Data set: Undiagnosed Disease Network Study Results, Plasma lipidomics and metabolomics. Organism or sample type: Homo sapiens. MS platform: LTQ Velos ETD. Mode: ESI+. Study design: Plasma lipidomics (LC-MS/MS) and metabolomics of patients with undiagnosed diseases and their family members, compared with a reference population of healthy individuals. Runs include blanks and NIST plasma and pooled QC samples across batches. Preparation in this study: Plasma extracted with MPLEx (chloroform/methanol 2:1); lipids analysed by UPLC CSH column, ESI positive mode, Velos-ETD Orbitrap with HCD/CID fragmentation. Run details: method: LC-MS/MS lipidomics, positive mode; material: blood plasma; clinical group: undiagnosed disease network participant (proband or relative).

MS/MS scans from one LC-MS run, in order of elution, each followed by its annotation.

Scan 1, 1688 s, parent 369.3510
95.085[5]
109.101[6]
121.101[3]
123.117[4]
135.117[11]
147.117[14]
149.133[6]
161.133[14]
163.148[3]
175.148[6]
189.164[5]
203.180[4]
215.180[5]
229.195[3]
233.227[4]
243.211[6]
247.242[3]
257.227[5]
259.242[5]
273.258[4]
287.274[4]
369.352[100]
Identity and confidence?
Composition C27H45+; not identified further. Class: Steroids and steroid derivatives.
Annotated peaks: m/z 95.085 C7H11+; m/z 109.101 C8H13+; m/z 121.101 C9H13+; m/z 123.117 C9H15+; m/z 135.117 C10H15+; m/z 147.117 C11H15+; m/z 149.133 C11H17+; m/z 161.133 C12H17+; m/z 163.148 C12H19+; m/z 175.148 C13H19+; m/z 189.164 C14H21+; m/z 203.180 C15H23+; m/z 215.180 C16H23+; m/z 229.195 C17H25+; m/z 233.227 C17H29+; m/z 243.211 C18H27+; m/z 247.242 C18H31+; m/z 257.227 C19H29+; m/z 259.242 C19H31+; m/z 273.258 C20H33+ loss of C7H12; m/z 287.274 C21H35+ loss of C6H10; m/z 369.352 C27H45+ (precursor)

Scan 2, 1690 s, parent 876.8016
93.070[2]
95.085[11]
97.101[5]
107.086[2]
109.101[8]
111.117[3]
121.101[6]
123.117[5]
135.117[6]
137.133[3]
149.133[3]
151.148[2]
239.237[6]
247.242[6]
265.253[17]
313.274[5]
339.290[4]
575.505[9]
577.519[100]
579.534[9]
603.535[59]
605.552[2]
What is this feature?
triacylglycerol; TG 52:2; C55H102O6; [M+NH4]+.
Annotated peaks: m/z 95.085 C7H11+; m/z 97.101 C7H13+; m/z 109.101 C8H13+; m/z 121.101 C9H13+; m/z 123.117 C9H15+; m/z 135.117 C10H15+; m/z 239.237 C16H31O+; m/z 247.242 C18H31+; m/z 265.253 C18H33O+; m/z 313.274 C19H37O3+; m/z 339.290 C21H39O3+; m/z 575.505 C37H67O4+; m/z 577.519 C37H69O4+; m/z 579.534 C37H71O4+; m/z 603.535 C39H71O4+

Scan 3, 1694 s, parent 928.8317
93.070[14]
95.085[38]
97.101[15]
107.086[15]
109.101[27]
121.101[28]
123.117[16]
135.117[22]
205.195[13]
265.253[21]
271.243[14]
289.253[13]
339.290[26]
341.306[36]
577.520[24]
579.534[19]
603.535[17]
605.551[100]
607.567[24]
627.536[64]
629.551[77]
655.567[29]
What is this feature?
triacylglycerol; TG 56:4; C59H106O6; [M+NH4]+. Only the total of carbons and double bonds is known.
Annotated peaks: m/z 93.070 C7H9+; m/z 95.085 C7H11+; m/z 97.101 C7H13+; m/z 107.086 C8H11+; m/z 109.101 C8H13+; m/z 121.101 C9H13+; m/z 123.117 C9H15+; m/z 135.117 C10H15+; m/z 205.195 C15H25+; m/z 265.253 C18H33O+; m/z 271.243 C20H31+; m/z 289.253 C20H33O+; m/z 339.290 C21H39O3+; m/z 341.306 C21H41O3+; m/z 577.520 C37H69O4+; m/z 579.534 C37H71O4+; m/z 603.535 C39H71O4+; m/z 605.551 C39H73O4+; m/z 607.567 C39H75O4+; m/z 627.536 C41H71O4+; m/z 629.551 C41H73O4+; m/z 655.567 C43H75O4+

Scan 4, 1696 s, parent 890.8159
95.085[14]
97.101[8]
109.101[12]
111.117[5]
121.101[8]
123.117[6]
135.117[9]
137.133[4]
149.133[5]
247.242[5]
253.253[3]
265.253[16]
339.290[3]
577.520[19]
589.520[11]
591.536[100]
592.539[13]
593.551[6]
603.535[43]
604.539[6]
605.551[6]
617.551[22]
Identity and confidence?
Lipid: TG 53:2 (C56H104O6, [M+NH4]+).
Annotated peaks: m/z 95.085 C7H11+; m/z 97.101 C7H13+; m/z 109.101 C8H13+; m/z 111.117 C8H15+; m/z 121.101 C9H13+; m/z 123.117 C9H15+; m/z 135.117 C10H15+; m/z 149.133 C11H17+; m/z 247.242 C18H31+; m/z 265.253 C18H33O+; m/z 577.520 C37H69O4+; m/z 589.520 C38H69O4+; m/z 591.536 C38H71O4+; m/z 593.551 C38H73O4+; m/z 603.535 C39H71O4+; m/z 605.551 C39H73O4+; m/z 617.551 C40H73O4+

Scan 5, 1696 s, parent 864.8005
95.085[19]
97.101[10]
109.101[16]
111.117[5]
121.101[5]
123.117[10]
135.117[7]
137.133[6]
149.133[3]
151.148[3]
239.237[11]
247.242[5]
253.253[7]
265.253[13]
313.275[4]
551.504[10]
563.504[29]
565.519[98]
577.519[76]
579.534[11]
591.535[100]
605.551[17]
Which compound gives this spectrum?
triacylglycerol; TG 51:1; C54H102O6; [M+NH4]+.
Annotated peaks: m/z 95.085 C7H11+; m/z 97.101 C7H13+; m/z 109.101 C8H13+; m/z 111.117 C8H15+; m/z 121.101 C9H13+; m/z 123.117 C9H15+; m/z 135.117 C10H15+; m/z 137.133 C10H17+; m/z 239.237 C16H31O+; m/z 247.242 C18H31+; m/z 253.253 C17H33O+; m/z 265.253 C18H33O+; m/z 313.275 C19H37O3+; m/z 551.504 C35H67O4+; m/z 563.504 C36H67O4+; m/z 565.519 C36H69O4+; m/z 577.519 C37H69O4+; m/z 579.534 C37H71O4+; m/z 591.535 C38H71O4+; m/z 605.551 C39H73O4+

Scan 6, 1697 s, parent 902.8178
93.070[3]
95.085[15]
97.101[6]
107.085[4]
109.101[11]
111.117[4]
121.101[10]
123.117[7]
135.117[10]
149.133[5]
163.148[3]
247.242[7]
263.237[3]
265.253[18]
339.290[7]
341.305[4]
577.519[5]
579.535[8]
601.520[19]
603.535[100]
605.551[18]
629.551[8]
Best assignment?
Level 3: TG 54:3 | C57H104O6 | [M+NH4]+. Sum composition; the individual chains are not resolved.
Annotated peaks: m/z 95.085 C7H11+; m/z 97.101 C7H13+; m/z 109.101 C8H13+; m/z 111.117 C8H15+; m/z 121.101 C9H13+; m/z 123.117 C9H15+; m/z 135.117 C10H15+; m/z 149.133 C11H17+; m/z 247.242 C18H31+; m/z 265.253 C18H33O+; m/z 339.290 C21H39O3+; m/z 577.519 C37H69O4+; m/z 579.535 C37H71O4+; m/z 601.520 C39H69O4+; m/z 603.535 C39H71O4+; m/z 605.551 C39H73O4+; m/z 629.551 C41H73O4+

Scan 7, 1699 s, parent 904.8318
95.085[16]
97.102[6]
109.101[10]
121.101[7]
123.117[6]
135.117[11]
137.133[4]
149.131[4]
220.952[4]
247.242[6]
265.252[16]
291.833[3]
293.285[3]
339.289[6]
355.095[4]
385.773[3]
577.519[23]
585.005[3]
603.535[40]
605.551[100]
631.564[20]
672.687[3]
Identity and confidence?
triacylglycerol; TG 54:2; C57H106O6; [M+NH4]+. Only the total of carbons and double bonds is known.
Annotated peaks: m/z 95.085 C7H11+; m/z 97.102 C7H13+; m/z 109.101 C8H13+; m/z 121.101 C9H13+; m/z 123.117 C9H15+; m/z 135.117 C10H15+; m/z 137.133 C10H17+; m/z 247.242 C18H31+; m/z 265.252 C18H33O+; m/z 339.289 C21H39O3+; m/z 577.519 C37H69O4+; m/z 603.535 C39H71O4+; m/z 605.551 C39H73O4+; m/z 631.564 C41H75O4+

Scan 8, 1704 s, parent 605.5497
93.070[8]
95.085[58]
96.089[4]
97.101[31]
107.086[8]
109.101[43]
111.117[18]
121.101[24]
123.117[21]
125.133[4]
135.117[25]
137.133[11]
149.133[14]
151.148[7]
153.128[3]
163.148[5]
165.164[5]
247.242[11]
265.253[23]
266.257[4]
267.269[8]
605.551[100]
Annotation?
Composition C39H73O4+; not identified further.
Annotated peaks: m/z 93.070 C7H9+; m/z 95.085 C7H11+; m/z 97.101 C7H13+; m/z 107.086 C8H11+; m/z 109.101 C8H13+; m/z 111.117 C8H15+; m/z 121.101 C9H13+; m/z 123.117 C9H15+; m/z 125.133 C9H17+; m/z 135.117 C10H15+; m/z 137.133 C10H17+; m/z 149.133 C11H17+; m/z 151.148 C11H19+; m/z 153.128 C10H17O+; m/z 163.148 C12H19+; m/z 165.164 C12H21+; m/z 247.242 C18H31+; m/z 265.253 C18H33O+; m/z 267.269 C18H35O+; m/z 605.551 C39H73O4+ (precursor)

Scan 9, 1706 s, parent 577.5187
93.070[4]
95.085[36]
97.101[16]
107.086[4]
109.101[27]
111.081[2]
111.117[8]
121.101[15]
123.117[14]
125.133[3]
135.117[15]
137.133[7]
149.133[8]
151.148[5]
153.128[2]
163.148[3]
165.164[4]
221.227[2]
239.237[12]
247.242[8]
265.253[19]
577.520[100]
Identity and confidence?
Composition C37H69O4+; not identified further. Class: Glycerolipids.
Annotated peaks: m/z 93.070 C7H9+; m/z 95.085 C7H11+; m/z 97.101 C7H13+; m/z 107.086 C8H11+; m/z 109.101 C8H13+; m/z 111.081 C7H11O+; m/z 111.117 C8H15+; m/z 121.101 C9H13+; m/z 123.117 C9H15+; m/z 125.133 C9H17+; m/z 135.117 C10H15+; m/z 137.133 C10H17+; m/z 149.133 C11H17+; m/z 151.148 C11H19+; m/z 153.128 C10H17O+; m/z 163.148 C12H19+; m/z 165.164 C12H21+; m/z 221.227 C16H29+; m/z 239.237 C16H31O+; m/z 247.242 C18H31+; m/z 265.253 C18H33O+; m/z 577.520 C37H69O4+ (precursor)

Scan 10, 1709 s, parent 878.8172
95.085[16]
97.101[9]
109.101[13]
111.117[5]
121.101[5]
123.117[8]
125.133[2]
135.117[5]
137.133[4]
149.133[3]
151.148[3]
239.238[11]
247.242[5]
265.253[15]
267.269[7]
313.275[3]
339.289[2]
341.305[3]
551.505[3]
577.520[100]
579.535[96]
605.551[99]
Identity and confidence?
triacylglycerol; TG 52:1; C55H104O6; [M+NH4]+.
Annotated peaks: m/z 95.085 C7H11+; m/z 97.101 C7H13+; m/z 109.101 C8H13+; m/z 111.117 C8H15+; m/z 121.101 C9H13+; m/z 123.117 C9H15+; m/z 135.117 C10H15+; m/z 137.133 C10H17+; m/z 239.238 C16H31O+; m/z 247.242 C18H31+; m/z 265.253 C18H33O+; m/z 267.269 C18H35O+; m/z 577.520 C37H69O4+; m/z 579.535 C37H71O4+; m/z 605.551 C39H73O4+

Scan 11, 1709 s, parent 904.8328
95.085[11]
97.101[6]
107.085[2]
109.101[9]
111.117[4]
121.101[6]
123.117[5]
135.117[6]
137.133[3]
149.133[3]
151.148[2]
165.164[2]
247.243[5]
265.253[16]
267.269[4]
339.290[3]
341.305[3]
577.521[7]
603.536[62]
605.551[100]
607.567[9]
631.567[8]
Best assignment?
triacylglycerol; TG 54:2; C57H106O6; [M+NH4]+.
Annotated peaks: m/z 95.085 C7H11+; m/z 97.101 C7H13+; m/z 109.101 C8H13+; m/z 111.117 C8H15+; m/z 121.101 C9H13+; m/z 123.117 C9H15+; m/z 135.117 C10H15+; m/z 247.243 C18H31+; m/z 265.253 C18H33O+; m/z 267.269 C18H35O+; m/z 577.521 C37H69O4+; m/z 603.536 C39H71O4+; m/z 605.551 C39H73O4+; m/z 607.567 C39H75O4+; m/z 631.567 C41H75O4+

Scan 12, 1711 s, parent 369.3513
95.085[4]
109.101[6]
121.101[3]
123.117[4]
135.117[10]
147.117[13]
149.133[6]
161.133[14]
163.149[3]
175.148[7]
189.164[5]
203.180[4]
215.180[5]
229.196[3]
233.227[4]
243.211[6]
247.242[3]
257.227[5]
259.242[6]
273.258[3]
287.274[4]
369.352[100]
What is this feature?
Composition C27H45+; not identified further. Class: Steroids and steroid derivatives.
Annotated peaks: m/z 95.085 C7H11+; m/z 109.101 C8H13+; m/z 121.101 C9H13+; m/z 123.117 C9H15+; m/z 135.117 C10H15+; m/z 147.117 C11H15+; m/z 149.133 C11H17+; m/z 161.133 C12H17+; m/z 163.149 C12H19+; m/z 175.148 C13H19+; m/z 189.164 C14H21+; m/z 203.180 C15H23+; m/z 215.180 C16H23+; m/z 229.196 C17H25+; m/z 233.227 C17H29+; m/z 243.211 C18H27+; m/z 247.242 C18H31+; m/z 257.227 C19H29+; m/z 259.242 C19H31+; m/z 273.258 C20H33+ loss of C7H12; m/z 287.274 C21H35+ loss of C6H10; m/z 369.352 C27H45+ (precursor)

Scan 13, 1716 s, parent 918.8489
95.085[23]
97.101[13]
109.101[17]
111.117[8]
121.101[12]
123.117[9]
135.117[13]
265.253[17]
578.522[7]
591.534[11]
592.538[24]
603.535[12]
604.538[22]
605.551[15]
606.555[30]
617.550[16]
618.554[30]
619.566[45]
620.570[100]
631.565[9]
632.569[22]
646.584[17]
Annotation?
[M+NH4]+ of TG 55:2, C58H108O6 (rule-based lipid annotation).
Annotated peaks: m/z 95.085 C7H11+; m/z 97.101 C7H13+; m/z 109.101 C8H13+; m/z 111.117 C8H15+; m/z 121.101 C9H13+; m/z 123.117 C9H15+; m/z 135.117 C10H15+; m/z 265.253 C18H33O+; m/z 591.534 C38H71O4+; m/z 603.535 C39H71O4+; m/z 605.551 C39H73O4+; m/z 617.550 C40H73O4+; m/z 619.566 C40H75O4+; m/z 631.565 C41H75O4+

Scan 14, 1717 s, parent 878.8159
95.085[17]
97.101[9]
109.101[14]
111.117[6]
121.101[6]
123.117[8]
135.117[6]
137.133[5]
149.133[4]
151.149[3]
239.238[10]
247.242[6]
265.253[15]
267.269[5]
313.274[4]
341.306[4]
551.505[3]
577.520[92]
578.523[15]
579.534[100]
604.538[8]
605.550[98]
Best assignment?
Lipid: TG 52:1 (C55H104O6, [M+NH4]+).
Annotated peaks: m/z 95.085 C7H11+; m/z 97.101 C7H13+; m/z 109.101 C8H13+; m/z 111.117 C8H15+; m/z 121.101 C9H13+; m/z 123.117 C9H15+; m/z 135.117 C10H15+; m/z 137.133 C10H17+; m/z 149.133 C11H17+; m/z 239.238 C16H31O+; m/z 247.242 C18H31+; m/z 265.253 C18H33O+; m/z 267.269 C18H35O+; m/z 313.274 C19H37O3+; m/z 341.306 C21H41O3+; m/z 577.520 C37H69O4+; m/z 579.534 C37H71O4+; m/z 605.550 C39H73O4+

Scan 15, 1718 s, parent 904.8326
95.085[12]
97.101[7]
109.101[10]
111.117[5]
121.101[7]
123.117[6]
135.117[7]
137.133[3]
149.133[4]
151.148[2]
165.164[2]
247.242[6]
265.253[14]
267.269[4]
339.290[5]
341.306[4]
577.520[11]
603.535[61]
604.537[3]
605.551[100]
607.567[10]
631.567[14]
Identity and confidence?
Lipid: TG 54:2 (C57H106O6, [M+NH4]+).
Annotated peaks: m/z 95.085 C7H11+; m/z 97.101 C7H13+; m/z 109.101 C8H13+; m/z 111.117 C8H15+; m/z 121.101 C9H13+; m/z 123.117 C9H15+; m/z 135.117 C10H15+; m/z 149.133 C11H17+; m/z 247.242 C18H31+; m/z 265.253 C18H33O+; m/z 267.269 C18H35O+; m/z 339.290 C21H39O3+; m/z 341.306 C21H41O3+; m/z 577.520 C37H69O4+; m/z 603.535 C39H71O4+; m/z 605.551 C39H73O4+; m/z 607.567 C39H75O4+; m/z 631.567 C41H75O4+

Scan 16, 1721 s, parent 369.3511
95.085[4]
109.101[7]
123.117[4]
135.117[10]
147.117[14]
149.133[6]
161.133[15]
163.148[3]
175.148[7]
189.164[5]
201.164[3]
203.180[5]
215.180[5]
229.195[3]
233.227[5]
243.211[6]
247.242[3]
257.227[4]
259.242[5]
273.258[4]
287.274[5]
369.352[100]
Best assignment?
Composition C27H45+; not identified further. Class: Steroids and steroid derivatives.
Annotated peaks: m/z 95.085 C7H11+; m/z 109.101 C8H13+; m/z 123.117 C9H15+; m/z 135.117 C10H15+; m/z 147.117 C11H15+; m/z 149.133 C11H17+; m/z 161.133 C12H17+; m/z 163.148 C12H19+; m/z 175.148 C13H19+; m/z 189.164 C14H21+; m/z 201.164 C15H21+; m/z 203.180 C15H23+; m/z 215.180 C16H23+; m/z 229.195 C17H25+; m/z 233.227 C17H29+; m/z 243.211 C18H27+; m/z 247.242 C18H31+; m/z 257.227 C19H29+; m/z 259.242 C19H31+; m/z 273.258 C20H33+ loss of C7H12; m/z 287.274 C21H35+ loss of C6H10; m/z 369.352 C27H45+ (precursor)

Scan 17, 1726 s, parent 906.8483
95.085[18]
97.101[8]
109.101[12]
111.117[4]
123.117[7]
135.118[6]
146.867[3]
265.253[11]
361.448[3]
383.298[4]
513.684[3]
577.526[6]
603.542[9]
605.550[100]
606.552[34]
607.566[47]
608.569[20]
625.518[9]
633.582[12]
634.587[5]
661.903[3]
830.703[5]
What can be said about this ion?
Lipid: TG 54:1 (C57H108O6, [M+NH4]+).
Annotated peaks: m/z 95.085 C7H11+; m/z 97.101 C7H13+; m/z 109.101 C8H13+; m/z 111.117 C8H15+; m/z 123.117 C9H15+; m/z 135.118 C10H15+; m/z 265.253 C18H33O+; m/z 605.550 C39H73O4+; m/z 607.566 C39H75O4+; m/z 633.582 C41H77O4+

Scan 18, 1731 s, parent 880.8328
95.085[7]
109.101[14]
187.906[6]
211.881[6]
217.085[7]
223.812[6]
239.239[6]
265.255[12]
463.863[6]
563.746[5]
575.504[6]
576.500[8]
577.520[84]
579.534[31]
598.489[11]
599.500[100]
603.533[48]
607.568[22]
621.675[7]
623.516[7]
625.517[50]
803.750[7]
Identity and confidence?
Level 3: TG 52:0 | C55H106O6 | [M+NH4]+. Only the total of carbons and double bonds is known.
Annotated peaks: m/z 95.085 C7H11+; m/z 109.101 C8H13+; m/z 579.534 C37H71O4+; m/z 607.568 C39H75O4+; m/z 803.750 C52H99O5+ loss of C3H11NO

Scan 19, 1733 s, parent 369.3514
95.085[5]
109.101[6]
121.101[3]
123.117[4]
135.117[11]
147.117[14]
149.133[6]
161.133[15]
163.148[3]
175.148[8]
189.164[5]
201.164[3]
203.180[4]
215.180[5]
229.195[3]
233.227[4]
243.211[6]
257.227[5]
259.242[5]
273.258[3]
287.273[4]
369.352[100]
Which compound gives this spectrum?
Composition C27H45+; not identified further. Class: Steroids and steroid derivatives.
Annotated peaks: m/z 95.085 C7H11+; m/z 109.101 C8H13+; m/z 121.101 C9H13+; m/z 123.117 C9H15+; m/z 135.117 C10H15+; m/z 147.117 C11H15+; m/z 149.133 C11H17+; m/z 161.133 C12H17+; m/z 163.148 C12H19+; m/z 175.148 C13H19+; m/z 189.164 C14H21+; m/z 201.164 C15H21+; m/z 203.180 C15H23+; m/z 215.180 C16H23+; m/z 229.195 C17H25+; m/z 233.227 C17H29+; m/z 243.211 C18H27+; m/z 257.227 C19H29+; m/z 259.242 C19H31+; m/z 273.258 C20H33+ loss of C7H12; m/z 287.273 C21H35+ loss of C6H10; m/z 369.352 C27H45+ (precursor)

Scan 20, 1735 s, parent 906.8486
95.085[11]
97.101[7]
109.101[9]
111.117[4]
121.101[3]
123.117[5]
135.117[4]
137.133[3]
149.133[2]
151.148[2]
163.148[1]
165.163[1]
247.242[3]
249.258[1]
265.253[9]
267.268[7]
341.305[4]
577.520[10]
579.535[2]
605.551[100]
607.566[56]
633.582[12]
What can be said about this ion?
[M+NH4]+ of TG 54:1, C57H108O6 (rule-based lipid annotation). Only the total of carbons and double bonds is known.
Annotated peaks: m/z 95.085 C7H11+; m/z 97.101 C7H13+; m/z 109.101 C8H13+; m/z 123.117 C9H15+; m/z 265.253 C18H33O+; m/z 267.268 C18H35O+; m/z 577.520 C37H69O4+; m/z 605.551 C39H73O4+; m/z 607.566 C39H75O4+; m/z 633.582 C41H77O4+
